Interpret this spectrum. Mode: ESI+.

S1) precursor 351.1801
101.0598 100 C5H9O2+
164.0706 38
185.0962 14 C13H13O+
185.1329 13 C14H17+
187.1120 14 C13H15O+
189.0910 14 C12H13O2+
199.1122 19 C14H15O+
203.1067 16 C13H15O2+
213.0911 15
217.0862 13 C13H13O3+
217.1223 16 C14H17O2+
227.1068 17
231.1019 24 C14H15O3+
231.1380 19 C15H19O2+
245.1175 28 C15H17O3+
245.1537 21 C16H21O2+
255.1376 13 C17H19O2+ (loss of C2H8O4)
259.0966 14
259.1333 19 C16H19O3+ (loss of C3H8O3)
273.1120 22 C16H17O4+ (loss of C3H10O2)
273.1485 24 C17H21O3+ (loss of C2H6O3)
277.1077 13 C15H17O5+ (loss of C4H10O)
277.1432 15 C16H21O4+ (loss of C3H6O2)
287.1646 27 C18H23O3+ (loss of CH2O2 + H2O)
291.1224 22 C16H19O5+ (loss of C3H8O)
291.1592 20 C17H23O4+ (loss of C2H4O2)
301.1072 15
301.1433 20 C18H21O4+ (loss of CH6O2)
305.1389 24 C17H21O5+ (loss of C2H6O)
305.1743 24 C18H25O4+ (loss of CH2O2)
315.1595 21 C19H23O4+ (loss of 2 H2O)
319.1168 17
319.1535 18 C18H23O5+ (loss of CH4O)
333.1349 17
333.1693 41 C19H25O5+ (loss of H2O)
351.1786 43 C19H27O6+ (precursor)
Identity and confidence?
Ion formula C19H27O6+; adduct and structure open. tR 15.7 min.

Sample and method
Source given for the study: environmental samples
Study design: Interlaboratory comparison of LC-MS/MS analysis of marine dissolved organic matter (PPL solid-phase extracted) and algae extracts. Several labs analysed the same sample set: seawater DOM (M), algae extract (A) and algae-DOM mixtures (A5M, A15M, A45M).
Run details: method: laboratory 24; extract: PPL solid-phase extraction; material: algae extract 5% in marine DOM
Data set: DOM LC-MS/MS Interlab Comparison 2020 COMPILED Dataset
